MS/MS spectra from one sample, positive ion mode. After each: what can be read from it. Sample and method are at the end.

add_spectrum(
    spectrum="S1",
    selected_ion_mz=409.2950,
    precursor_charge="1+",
    peaks=[(71.086, 14, "C5H11+"), (81.070, 20, "C6H9+"), (93.070, 16, "C7H9+"), (95.085, 17, "C7H11+"), (99.080, 17, "C6H11O+"), (107.085, 15, "C8H11+"), (109.101, 21, "C8H13+"), (133.101, 23, "C10H13+"), (135.117, 17, "C10H15+"), (145.101, 15, "C11H13+"), (147.117, 22, "C11H15+"), (159.117, 35, "C12H15+"), (161.133, 36, "C12H17+"), (173.133, 16, "C13H17+"), (185.132, 9, "C14H17+"), (189.112, 22, "C9H17O4+"), (199.148, 17, "C15H19+"), (277.216, 39, "C18H29O2+ (loss of C6H12O3)"), (295.226, 19), (337.252, 17, "C24H33O+ (loss of H8O4)"), (355.263, 100, "C24H35O2+ (loss of 3 H2O)"), (373.273, 28, "C24H37O3+ (loss of 2 H2O)")]
)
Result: Likely formula C24H40O5 ([M+H]+, ion C24H41O5+). Class: Steroids and steroid derivatives. Observed at 4.9 min.

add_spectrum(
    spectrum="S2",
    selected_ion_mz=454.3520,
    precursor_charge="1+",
    peaks=[(60.081, 27, "C3H10N+"), (67.055, 8, "C5H7+"), (69.070, 5, "C5H9+"), (81.070, 13, "C6H9+"), (83.086, 5, "C6H11+"), (85.029, 100, "C4H5O2+"), (93.070, 9, "C7H9+"), (95.086, 12, "C7H11+"), (105.070, 5, "C8H9+"), (107.085, 7, "C8H11+"), (109.101, 7, "C8H13+"), (119.085, 7, "C9H11+"), (121.101, 11, "C9H13+"), (133.101, 11, "C10H13+"), (135.117, 7, "C10H15+"), (144.102, 9, "C7H14NO2+"), (147.117, 8, "C11H15+"), (159.117, 12, "C12H15+"), (173.132, 3), (177.127, 5, "C12H17O+"), (275.200, 16), (293.210, 9, "C18H29O3+ (loss of C8H19NO2)")]
)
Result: acylcarnitine; CAR 19:2;O; C26H47NO5; [M+H]+. Observed at 5.0 min.

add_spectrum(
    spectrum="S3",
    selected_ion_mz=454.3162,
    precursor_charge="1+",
    peaks=[(60.081, 22, "C3H10N+"), (69.070, 4, "C5H9+"), (81.070, 8, "C6H9+"), (85.029, 91, "C4H5O2+"), (95.086, 7, "C7H11+"), (107.086, 10, "C8H11+"), (109.101, 7, "C8H13+"), (116.015, 4), (119.086, 6, "C9H11+"), (127.112, 4, "C8H15O+"), (130.967, 4), (131.085, 5, "C10H11+"), (135.117, 10, "C10H15+"), (144.102, 6, "C7H14NO2+"), (147.117, 4, "C11H15+"), (275.172, 4), (275.201, 17, "C18H27O2+ (loss of C7H17NO4)"), (308.031, 4), (309.747, 4), (390.274, 4), (454.316, 100, "precursor")]
)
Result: Level 3: CAR 18:3;O2 | C25H43NO6 | [M+H]+. Observed at 5.0 min.

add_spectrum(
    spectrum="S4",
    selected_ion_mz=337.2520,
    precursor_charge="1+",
    peaks=[(81.070, 2), (85.065, 8, "C5H9O+"), (95.086, 2), (157.101, 4), (159.117, 2), (165.091, 5), (171.117, 6, "C13H15+ (loss of C11H18O)"), (183.117, 6, "C14H15+ (loss of C10H18O)"), (199.148, 4, "C15H19+ (loss of C9H14O)"), (209.133, 100, "C16H17+ (loss of C8H16O)"), (210.136, 6), (211.149, 4, "C16H19+ (loss of C8H14O)"), (227.143, 52, "C16H19O+ (loss of C8H14)"), (228.147, 4), (237.164, 7, "C18H21+ (loss of C6H12O)"), (293.227, 6, "C22H29+ (loss of C2H4O)"), (319.242, 55, "C24H31+ (loss of H2O)"), (320.246, 7), (337.252, 44, "precursor")]
)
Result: Best ion formula, uncertain: C24H33O+. May be an in-source fragment. Observed at 4.9 min.

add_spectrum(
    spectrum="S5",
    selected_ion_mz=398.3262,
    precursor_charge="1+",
    peaks=[(60.081, 13, "C3H10N+"), (85.028, 100, "C4H5O2+"), (237.219, 2), (339.254, 4), (398.326, 43, "precursor")]
)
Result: Fragments are those of a acylcarnitine. Mass fits CAR 16:1, C23H43NO4, as [M+H]+. Observed at 6.1 min.

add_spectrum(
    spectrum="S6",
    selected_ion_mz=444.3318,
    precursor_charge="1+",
    peaks=[(57.070, 2), (60.081, 17, "C3H10N+"), (83.086, 2), (85.029, 100, "C4H5O2+"), (86.032, 2), (95.086, 4), (97.101, 2), (135.117, 3), (144.102, 4, "C7H14NO2+"), (287.222, 9, "C16H31O4+ (loss of C8H15NO2)")]
)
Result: acylcarnitine; CAR 17:1;O2; C24H45NO6; [M+H]+. Observed at 5.6 min.

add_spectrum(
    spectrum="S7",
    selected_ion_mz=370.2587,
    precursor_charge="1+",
    peaks=[(67.054, 46, "C5H7+"), (69.070, 45, "C5H9+"), (71.086, 35, "C5H11+"), (81.070, 100, "C6H9+"), (83.086, 39, "C6H11+"), (93.070, 61, "C7H9+"), (95.086, 62, "C7H11+"), (105.070, 54, "C8H9+"), (107.085, 51, "C8H11+"), (109.101, 41, "C8H13+"), (115.075, 48, "C6H11O2+"), (119.086, 49, "C9H11+"), (121.101, 37, "C9H13+"), (133.101, 59, "C10H13+"), (135.117, 56, "C10H15+"), (145.101, 37, "C11H13+"), (147.117, 69, "C11H15+"), (151.112, 33, "C10H15O+"), (159.117, 83, "C12H15+"), (161.132, 78, "C12H17+"), (277.216, 73, "C18H29O2+ (loss of C2H7NO3)"), (278.220, 37)]
)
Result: The ion is C20H36NO5+. Observed at 5.3 min.

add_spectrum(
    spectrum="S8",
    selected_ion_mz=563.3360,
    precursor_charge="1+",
    peaks=[(60.081, 41, "C3H10N+"), (67.055, 13, "C5H7+"), (81.070, 12, "C6H9+"), (85.029, 81, "C4H5O2+"), (93.070, 11, "C7H9+"), (95.086, 16, "C7H11+"), (107.085, 9, "C8H11+"), (121.101, 26, "C9H13+"), (126.022, 88, "C2H8NO3S+"), (135.117, 23, "C10H15+"), (144.102, 27, "C7H14NO2+"), (159.117, 6, "C12H15+"), (162.113, 10, "C7H16NO3+"), (277.216, 21, "C18H29O2+"), (379.248, 6, "C22H35O5+ (loss of C5H16N2O3S)"), (402.230, 9, "C20H36NO5S+ (loss of C7H15NO3)"), (413.304, 10), (431.317, 7), (437.339, 12, "C25H45N2O4+ (loss of C2H6O4S)"), (438.322, 56, "C25H44NO5+ (loss of C2H7NO3S)"), (439.327, 7), (563.337, 100, "precursor")]
)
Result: Likely formula C27H50N2O8S ([M+H]+, ion C27H51N2O8S+). Observed at 4.6 min.
Candidates for C27H50N2O8S [M+H]+, with the chance of each: 0.19 C[N+](C)(C)CC(CC(=O)[O-])OC(=O)CCCCCCCC=CCCCCCCCC(=O)NCCS(=O)(=O)O (in silico) | 0.81 none of these

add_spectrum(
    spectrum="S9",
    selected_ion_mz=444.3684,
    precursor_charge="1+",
    peaks=[(60.081, 15, "C3H10N+"), (71.086, 2), (81.070, 3), (85.028, 100, "C4H5O2+"), (86.032, 3), (95.086, 3), (97.101, 3), (144.102, 3), (232.928, 2), (287.222, 3), (444.373, 51, "precursor")]
)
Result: acylcarnitine; CAR 18:0;O; C25H49NO5; [M+H]+. Only the carbons, unsaturation and extra oxygens of the chain are known. Observed at 5.6 min.

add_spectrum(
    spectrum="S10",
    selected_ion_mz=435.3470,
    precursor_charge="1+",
    peaks=[(81.070, 17, "C6H9+"), (93.070, 5, "C7H9+"), (95.086, 14, "C7H11+"), (105.070, 6, "C8H9+"), (107.086, 15, "C8H11+"), (109.101, 15, "C8H13+"), (119.085, 12, "C9H11+"), (121.101, 11, "C9H13+"), (145.101, 15, "C11H13+"), (159.117, 21, "C12H15+"), (171.117, 6, "C13H15+"), (173.133, 5, "C13H17+"), (199.148, 5, "C15H19+"), (213.164, 12, "C16H21+"), (227.180, 11, "C17H23+"), (241.196, 15), (253.195, 19), (255.210, 14), (381.315, 32, "C27H41O+ (loss of 3 H2O)"), (399.326, 100, "C27H43O2+ (loss of 2 H2O)"), (400.329, 22), (417.337, 20, "C27H45O3+ (loss of H2O)")]
)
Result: The ion is C27H47O4+. Class: Steroids and steroid derivatives. Observed at 4.5 min.

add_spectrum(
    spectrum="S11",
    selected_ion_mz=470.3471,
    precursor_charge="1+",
    peaks=[(60.081, 26, "C3H10N+"), (67.055, 6, "C5H7+"), (81.070, 4), (83.086, 4, "C6H11+"), (85.029, 100, "C4H5O2+"), (91.054, 5, "C7H7+"), (95.085, 6, "C7H11+"), (97.101, 3), (109.101, 4, "C8H13+"), (111.080, 3), (119.086, 3), (121.101, 6, "C9H13+"), (135.117, 7, "C10H15+"), (149.132, 4), (277.215, 17, "C18H29O2+ (loss of C8H19NO4)"), (290.209, 3), (332.414, 3), (379.247, 13), (429.229, 5), (447.242, 20), (466.488, 3), (470.348, 45, "precursor")]
)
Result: [M+H]+ of CAR 19:2;O2, C26H47NO6 (rule-based lipid annotation). Observed at 5.8 min.

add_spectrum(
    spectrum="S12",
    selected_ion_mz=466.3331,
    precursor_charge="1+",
    peaks=[(75.027, 100, "C3H7S+"), (81.070, 6, "C6H9+"), (92.053, 34, "C3H10NS+"), (121.101, 6, "C9H13+"), (135.117, 7, "C10H15+"), (147.117, 5, "C11H15+"), (149.133, 5, "C11H17+"), (161.133, 15, "C12H17+"), (174.095, 4), (175.149, 4, "C13H19+"), (187.148, 4), (201.163, 7, "C15H21+"), (211.148, 5, "C16H19+"), (215.180, 18, "C16H23+"), (314.218, 4), (321.257, 17, "C24H33+ (loss of C3H15NO3S)"), (339.268, 21, "C24H35O+ (loss of C3H13NO2S)"), (382.309, 4, "C26H40NO+ (loss of CH8O2S)"), (413.305, 5), (430.313, 97, "C27H44NOS+ (loss of 2 H2O)"), (431.316, 17), (448.325, 12, "C27H46NO2S+ (loss of H2O)")]
)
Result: Likely formula C27H47NO3S ([M+H]+, ion C27H48NO3S+). Observed at 6.0 min.
Candidates for C27H47NO3S [M+H]+, with the chance of each: 0.43 CSCCNC(=O)CCC(C)C1CCC2C3CCC4CC(O)CCC4(C)C3CC(O)C12C | 0.19 CSCCNC(=O)CCC(C)C1CCC2C3C(O)CC4CC(O)CCC4(C)C3CCC12C | 0.38 none of these

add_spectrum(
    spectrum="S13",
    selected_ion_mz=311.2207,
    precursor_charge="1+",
    peaks=[(55.055, 11, "C4H7+"), (67.054, 22, "C5H7+"), (71.086, 25, "C5H11+"), (81.070, 16, "C6H9+"), (83.086, 13, "C6H11+"), (93.070, 19, "C7H9+"), (95.049, 13, "C6H7O+"), (95.086, 64, "C7H11+"), (99.081, 23, "C6H11O+"), (109.101, 29, "C8H13+"), (111.080, 16, "C7H11O+"), (119.086, 26, "C9H11+ (loss of C9H20O4)"), (137.096, 40, "C9H13O+ (loss of C9H18O3)"), (139.112, 13), (151.112, 69, "C10H15O+ (loss of C8H16O3)"), (156.011, 13), (156.077, 12), (177.127, 18, "C12H17O+ (loss of C6H14O3)"), (195.138, 11, "C12H19O2+ (loss of C6H12O2)"), (275.201, 30, "C18H27O2+ (loss of 2 H2O)"), (293.211, 100, "C18H29O3+ (loss of H2O)"), (311.220, 21, "precursor")]
)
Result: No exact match. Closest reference: FA 18:1;O2 ([M+H-H2O]+ 297.2424), shifted by +13.9793 (+O -H2). Ion formula C18H31O4+. The formula is firmer than the structure. Observed at 4.7 min.

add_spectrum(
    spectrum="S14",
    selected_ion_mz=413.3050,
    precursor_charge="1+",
    peaks=[(81.070, 24, "C6H9+"), (93.070, 20, "C7H9+"), (95.086, 33, "C7H11+"), (97.101, 41), (107.086, 29, "C8H11+"), (109.101, 33, "C8H13+"), (119.086, 27, "C9H11+"), (121.101, 30, "C9H13+"), (123.081, 23), (133.101, 41, "C10H13+"), (145.101, 32, "C11H13+"), (147.117, 25, "C11H15+"), (159.117, 43, "C12H15+"), (161.133, 44, "C12H17+"), (229.159, 36, "C16H21O+ (loss of C11H20O2)"), (269.190, 18, "C19H25O+ (loss of C8H16O2)"), (271.206, 17, "C19H27O+ (loss of C8H14O2)"), (303.232, 34), (377.285, 23, "C27H37O+ (loss of 2 H2O)"), (395.295, 78, "C27H39O2+ (loss of H2O)"), (396.299, 18), (413.306, 100, "precursor")]
)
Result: Level 3: related to the [M+H]+ ion of Elemonic acid, CC(C)=CCCC(C(=O)O)C1CCC2(C)C3=C(CCC12C)C1(C)CCC(=O)C(C)(C)C1CC3, with -C3H6 (-42.0470 Da). That gives C27H40O3 ([M+H]+). The formula is firmer than the structure. Observed at 4.8 min.

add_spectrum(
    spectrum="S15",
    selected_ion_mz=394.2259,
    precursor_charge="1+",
    peaks=[(67.055, 74, "C5H7+"), (69.070, 26, "C5H9+"), (79.054, 25, "C6H7+"), (81.070, 100, "C6H9+"), (93.070, 39, "C7H9+"), (95.086, 74, "C7H11+"), (97.101, 19, "C7H13+"), (107.085, 33, "C8H11+"), (109.101, 61, "C8H13+"), (119.085, 23, "C9H11+"), (121.101, 40, "C9H13+"), (123.117, 25, "C9H15+"), (133.101, 21, "C10H13+"), (135.117, 36, "C10H15+"), (147.117, 24, "C11H15+"), (149.133, 23, "C11H17+"), (161.132, 23, "C12H17+"), (173.117, 25, "C9H17O3+"), (277.216, 77), (279.232, 45), (357.269, 29), (359.189, 68, "C18H31O5S+ (loss of H2O + NH3)")]
)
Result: Likely formula C18H32O6S ([M+NH4]+, ion C18H36NO6S+). Observed at 4.5 min.

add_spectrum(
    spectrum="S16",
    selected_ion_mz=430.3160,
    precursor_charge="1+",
    peaks=[(60.081, 22, "C3H10N+"), (67.055, 3), (69.070, 3), (81.070, 5, "C6H9+"), (83.086, 4), (85.028, 100, "C4H5O2+"), (95.086, 6, "C7H11+"), (97.101, 2), (109.101, 5, "C8H13+"), (121.101, 4), (123.117, 3), (135.117, 5, "C10H15+"), (144.102, 6, "C7H14NO2+"), (149.133, 3), (205.195, 7, "C15H25+"), (223.206, 7, "C15H27O+"), (251.201, 3), (269.211, 3), (287.221, 26, "C16H31O4+ (loss of C7H13NO2)"), (325.237, 2), (353.233, 4), (430.316, 78, "precursor")]
)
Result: acylcarnitine; CAR 16:1;O2; C23H43NO6; [M+H]+. Only the carbons, unsaturation and extra oxygens of the chain are known. Observed at 4.9 min.

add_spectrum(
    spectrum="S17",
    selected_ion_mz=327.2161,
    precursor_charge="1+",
    peaks=[(55.018, 36, "C3H3O+"), (55.055, 17, "C4H7+"), (67.055, 23, "C5H7+"), (71.086, 49, "C5H11+"), (81.070, 15, "C6H9+"), (83.086, 19, "C6H11+"), (93.070, 32, "C7H9+"), (95.086, 68, "C7H11+"), (99.080, 52, "C6H11O+"), (109.101, 38, "C8H13+"), (111.080, 92, "C7H11O+"), (119.086, 45, "C9H11+"), (137.096, 85, "C9H13O+ (loss of C9H18O4)"), (153.091, 27, "C9H13O2+ (loss of C9H18O3)"), (155.107, 22, "C9H15O2+ (loss of C9H16O3)"), (165.091, 38, "C10H13O2+ (loss of C8H18O3)"), (195.102, 41, "C11H15O3+ (loss of C7H16O2)"), (245.190, 28, "C17H25O+ (loss of CH6O4)"), (263.201, 27, "C17H27O2+ (loss of CH2O2 + H2O)"), (273.185, 29, "C18H25O2+ (loss of 3 H2O)"), (291.195, 100, "C18H27O3+ (loss of 2 H2O)"), (309.206, 18, "C18H29O4+ (loss of H2O)")]
)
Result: The ion is C18H31O5+. Observed at 5.1 min.

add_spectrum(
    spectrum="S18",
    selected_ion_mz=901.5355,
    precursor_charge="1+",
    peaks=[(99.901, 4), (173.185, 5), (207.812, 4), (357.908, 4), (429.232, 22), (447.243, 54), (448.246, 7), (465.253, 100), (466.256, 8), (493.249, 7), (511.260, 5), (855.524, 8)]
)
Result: No annotation. Observed at 4.7 min.

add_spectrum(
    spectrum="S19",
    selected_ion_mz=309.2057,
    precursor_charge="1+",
    peaks=[(57.070, 35, "C4H9+"), (67.055, 13, "C5H7+"), (69.070, 9, "C5H9+"), (71.086, 10, "C5H11+"), (80.948, 6), (81.070, 13, "C6H9+"), (83.086, 7, "C6H11+"), (85.065, 35, "C5H9O+"), (93.070, 5, "C7H9+"), (97.065, 5, "C6H9O+"), (97.101, 6, "C7H13+"), (99.080, 10, "C6H11O+"), (105.070, 6, "C8H9+"), (119.085, 6, "C9H11+ (loss of C9H18O4)"), (137.096, 6, "C9H13O+ (loss of C9H16O3)"), (193.123, 80, "C12H17O2+ (loss of C6H12O2)"), (263.201, 11, "C17H27O2+ (loss of CH2O2)"), (273.184, 7), (275.935, 5), (291.195, 60, "C18H27O3+ (loss of H2O)"), (292.198, 7), (309.205, 100, "precursor")]
)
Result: Best ion formula, uncertain: C18H29O4+. Observed at 5.5 min.

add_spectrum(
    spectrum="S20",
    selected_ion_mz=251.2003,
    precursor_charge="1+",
    peaks=[(55.018, 46, "C3H3O+ (loss of C13H24O)"), (55.055, 36, "C4H7+ (loss of C12H20O2)"), (59.050, 8, "C3H7O+ (loss of C13H20O)"), (67.055, 41, "C5H7+ (loss of C11H20O2)"), (69.070, 23, "C5H9+ (loss of C11H18O2)"), (79.054, 12, "C6H7+ (loss of C10H20O2)"), (80.948, 39), (81.070, 50, "C6H9+ (loss of C10H18O2)"), (93.070, 40, "C7H9+ (loss of C9H18O2)"), (95.086, 33, "C7H11+ (loss of C9H16O2)"), (97.101, 24, "C7H13+ (loss of C9H14O2)"), (107.085, 32, "C8H11+ (loss of C8H16O2)"), (109.101, 34, "C8H13+ (loss of C8H14O2)"), (121.101, 28, "C9H13+ (loss of C7H14O2)"), (123.117, 11, "C9H15+ (loss of C7H12O2)"), (125.096, 100, "C8H13O+ (loss of C8H14O)"), (133.101, 9, "C10H13+ (loss of C6H14O2)"), (135.116, 24, "C10H15+ (loss of C6H12O2)"), (155.107, 9, "C9H15O2+ (loss of C7H12)"), (205.195, 12, "C15H25+ (loss of CH2O2)"), (233.190, 10, "C16H25O+ (loss of H2O)"), (251.200, 27, "precursor")]
)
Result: The ion is C16H27O2+. Observed at 6.1 min.

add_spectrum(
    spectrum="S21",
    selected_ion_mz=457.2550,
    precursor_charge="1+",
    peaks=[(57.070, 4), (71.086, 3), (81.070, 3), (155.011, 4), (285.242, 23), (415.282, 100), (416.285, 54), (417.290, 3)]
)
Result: Unknown. Observed at 5.7 min.

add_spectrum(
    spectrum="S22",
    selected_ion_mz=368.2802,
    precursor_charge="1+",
    peaks=[(60.081, 19, "C3H10N+"), (69.070, 51, "C5H9+"), (81.070, 14, "C6H9+"), (83.085, 13, "C6H11+"), (85.029, 100, "C4H5O2+"), (87.097, 9), (95.085, 11, "C7H11+"), (97.101, 9, "C7H13+"), (109.101, 21, "C8H13+"), (118.891, 10), (133.102, 9, "C10H13+"), (139.111, 9, "C9H15O+"), (151.112, 14, "C10H15O+"), (171.065, 11, "C8H11O4+ (loss of C13H27N)"), (190.984, 9), (213.250, 9), (223.954, 10), (297.219, 12), (297.690, 9), (315.232, 14, "C21H31O2+ (loss of 2 H2O + NH3)"), (333.203, 11), (368.284, 48)]
)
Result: The ion is C21H38NO4+. Observed at 5.1 min.

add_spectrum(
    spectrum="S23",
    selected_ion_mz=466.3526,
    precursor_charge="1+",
    peaks=[(82.874, 2), (95.085, 3), (97.101, 2), (109.101, 4), (119.085, 3), (140.068, 11), (143.106, 3), (145.101, 4, "C11H13+"), (159.116, 3), (185.132, 2), (239.180, 2), (253.196, 3), (269.190, 9), (375.873, 2), (395.294, 35, "C27H39O2+ (loss of H9NO3)"), (396.299, 3), (413.305, 100, "C27H41O3+ (loss of 2 H2O + NH3)"), (414.309, 14), (466.356, 4, "precursor")]
)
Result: Likely formula C27H44O5 ([M+NH4]+, ion C27H48NO5+). Class: Steroids and steroid derivatives. Observed at 5.0 min.
Candidates for C27H44O5 [M+NH4]+, with the chance of each: 0.14 7beta,12alpha-Dihydroxy-3-oxo-5beta-cholestan-26-oic acid, CC(CCCC(C)C1CCC2C3C(O)CC4CC(=O)CCC4(C)C3CC(O)C12C)C(=O)O | 0.86 none of these

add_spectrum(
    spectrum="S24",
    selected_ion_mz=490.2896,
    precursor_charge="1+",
    peaks=[(86.096, 18, "C5H12N+"), (104.107, 100, "C5H14NO+"), (138.979, 4, "C2H4O5P+"), (146.982, 18, "C2H5NaO4P+"), (234.188, 4), (299.983, 5), (431.216, 40, "C19H37NaO7P+ (loss of C3H9N)"), (454.192, 5)]
)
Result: Lipid LPC 14:0 (C22H46NO7P, [M+Na]+); chains and positions are not fixed. Observed at 5.7 min.

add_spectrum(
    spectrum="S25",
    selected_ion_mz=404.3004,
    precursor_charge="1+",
    peaks=[(57.034, 32, "C3H5O+"), (67.055, 56, "C5H7+"), (69.070, 30, "C5H9+"), (71.086, 31, "C5H11+"), (81.070, 86, "C6H9+"), (83.086, 31, "C6H11+"), (93.070, 68, "C7H9+"), (95.085, 49, "C7H11+"), (99.080, 29, "C6H11O+"), (107.085, 36, "C8H11+"), (109.101, 78, "C8H13+"), (121.101, 28, "C9H13+"), (123.117, 30, "C9H15+"), (135.117, 29, "C10H15+"), (149.132, 33, "C11H17+"), (161.133, 36, "C12H17+"), (173.117, 75, "C9H17O3+"), (195.138, 33, "C12H19O2+"), (229.143, 100, "C12H21O4+ (loss of C9H21NO2)"), (269.174, 66), (277.216, 59, "C18H29O2+ (loss of C3H13NO4)"), (351.254, 28, "C21H35O4+ (loss of 2 H2O + NH3)")]
)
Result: Likely formula C21H38O6 ([M+NH4]+, ion C21H42NO6+). Observed at 5.2 min.

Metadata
Organism: Mus musculus
MS platform: Q Exactive
Study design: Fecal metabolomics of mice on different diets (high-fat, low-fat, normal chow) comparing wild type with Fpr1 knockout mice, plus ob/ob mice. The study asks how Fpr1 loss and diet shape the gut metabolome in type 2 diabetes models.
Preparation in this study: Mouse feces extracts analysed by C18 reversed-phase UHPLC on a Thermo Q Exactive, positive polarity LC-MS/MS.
Material: feces
Medium: high-fat diet
Project: SEED - Fpr1
Keywords: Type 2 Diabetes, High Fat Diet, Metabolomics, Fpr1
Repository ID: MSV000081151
